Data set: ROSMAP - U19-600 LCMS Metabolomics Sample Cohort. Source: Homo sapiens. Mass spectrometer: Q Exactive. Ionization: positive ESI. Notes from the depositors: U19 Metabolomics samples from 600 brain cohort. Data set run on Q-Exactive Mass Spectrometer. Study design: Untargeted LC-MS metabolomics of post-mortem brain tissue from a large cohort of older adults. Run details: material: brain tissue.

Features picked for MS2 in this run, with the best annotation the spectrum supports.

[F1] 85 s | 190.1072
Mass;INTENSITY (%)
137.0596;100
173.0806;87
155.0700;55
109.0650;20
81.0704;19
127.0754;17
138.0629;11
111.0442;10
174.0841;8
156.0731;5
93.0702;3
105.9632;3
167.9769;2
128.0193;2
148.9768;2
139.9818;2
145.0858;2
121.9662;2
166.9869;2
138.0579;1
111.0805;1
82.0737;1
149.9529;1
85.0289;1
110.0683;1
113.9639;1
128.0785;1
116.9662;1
Ion formula C8H16NO4+; adduct and structure open.
Peak assignments: 173.0806 = C8H13O4+ (loss of NH3); 155.0700 = C8H11O3+ (loss of H2O + NH3); 137.0596 = C8H9O2+ (loss of 2 H2O + NH3); 127.0754 = C7H11O2+ (loss of CH5NO2); 111.0442 = C6H7O2+ (loss of C2H9NO2); 109.0650 = C7H9O+ (loss of CH7NO3); 81.0704 = C6H9+

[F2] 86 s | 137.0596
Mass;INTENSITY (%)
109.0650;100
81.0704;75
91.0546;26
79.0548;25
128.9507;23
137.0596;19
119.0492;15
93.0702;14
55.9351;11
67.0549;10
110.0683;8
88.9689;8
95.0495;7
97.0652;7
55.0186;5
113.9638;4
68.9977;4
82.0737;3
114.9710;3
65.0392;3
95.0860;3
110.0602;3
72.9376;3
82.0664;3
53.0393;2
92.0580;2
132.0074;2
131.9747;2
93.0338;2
Ion formula C8H9O2+; adduct and structure open.
Peak assignments: 137.0596 = C8H9O2+ precursor; 119.0492 = C8H7O+ (loss of H2O); 109.0650 = C7H9O+ (loss of CO); 95.0495 = C6H7O+ (loss of C2H2O); 93.0702 = C7H9+ (loss of CO2); 91.0546 = C7H7+ (loss of CH2O2); 81.0704 = C6H9+ (loss of C2O2); 79.0548 = C6H7+ (loss of C2H2O2); 67.0549 = C5H7+ (loss of C3H2O2); 55.0186 = C3H3O+ (loss of C5H6O)

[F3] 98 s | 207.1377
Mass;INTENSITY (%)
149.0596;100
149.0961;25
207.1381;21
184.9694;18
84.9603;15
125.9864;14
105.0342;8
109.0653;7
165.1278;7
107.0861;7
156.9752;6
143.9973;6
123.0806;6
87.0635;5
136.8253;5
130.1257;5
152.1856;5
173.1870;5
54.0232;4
Ion formula C13H19O2+; adduct and structure open.
Peak assignments: 207.1381 = C13H19O2+ precursor; 165.1278 = C11H17O+ (loss of C2H2O); 149.0961 = C10H13O+ (loss of C3H6O); 149.0596 = C9H9O2+ (loss of C4H10); 123.0806 = C8H11O+ (loss of C5H8O); 109.0653 = C7H9O+ (loss of C6H10O); 107.0861 = C8H11+; 105.0342 = C7H5O+

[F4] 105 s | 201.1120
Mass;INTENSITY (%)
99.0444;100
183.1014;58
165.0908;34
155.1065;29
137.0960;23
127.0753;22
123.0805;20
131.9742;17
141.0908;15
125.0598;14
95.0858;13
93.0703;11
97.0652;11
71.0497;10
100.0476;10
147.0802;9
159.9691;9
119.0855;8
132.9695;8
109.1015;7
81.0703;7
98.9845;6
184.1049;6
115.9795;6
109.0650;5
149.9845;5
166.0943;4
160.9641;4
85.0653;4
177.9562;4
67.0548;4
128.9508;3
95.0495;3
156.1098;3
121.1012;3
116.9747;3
Ion formula C10H17O4+; adduct and structure open.
Peak assignments: 183.1014 = C10H15O3+ (loss of H2O); 165.0908 = C10H13O2+ (loss of 2 H2O); 155.1065 = C9H15O2+ (loss of CH2O2); 147.0802 = C10H11O+ (loss of 3 H2O); 141.0908 = C8H13O2+ (loss of C2H4O2); 137.0960 = C9H13O+ (loss of CH2O2 + H2O); 127.0753 = C7H11O2+ (loss of C3H6O2); 125.0598 = C7H9O2+ (loss of C3H8O2); 123.0805 = C8H11O+ (loss of C2H6O3); 119.0855 = C9H11+ (loss of CH6O4); 109.1015 = C8H13+ (loss of C2H4O4); 109.0650 = C7H9O+ (loss of C3H8O3); 99.0444 = C5H7O2+; 97.0652 = C6H9O+; 95.0858 = C7H11+; 93.0703 = C7H9+; 85.0653 = C5H9O+; 81.0703 = C6H9+; 71.0497 = C4H7O+

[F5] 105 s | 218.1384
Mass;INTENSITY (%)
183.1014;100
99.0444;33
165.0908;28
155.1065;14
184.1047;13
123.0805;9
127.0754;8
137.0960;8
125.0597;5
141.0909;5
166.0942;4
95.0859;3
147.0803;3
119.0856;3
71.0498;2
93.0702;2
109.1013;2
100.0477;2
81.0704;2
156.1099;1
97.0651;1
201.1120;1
C10H20NO4+; most likely C10H16O4 as [M+NH4]+. No structure assigned.
Peak assignments: 183.1014 = C10H15O3+ (loss of H2O + NH3); 165.0908 = C10H13O2+ (loss of 2 H2O + NH3); 155.1065 = C9H15O2+ (loss of CH5NO2); 141.0909 = C8H13O2+ (loss of C2H7NO2); 137.0960 = C9H13O+ (loss of CH7NO3); 127.0754 = C7H11O2+ (loss of C3H9NO2); 125.0597 = C7H9O2+ (loss of C3H11NO2); 123.0805 = C8H11O+ (loss of C2H9NO3); 99.0444 = C5H7O2+
Possible structures for C10H16O4 [M+NH4]+ (probability): 6,9-dioxo-decanoic acid, CC(=O)CCC(=O)CCCCC(=O)O 0.18; not listed 0.82
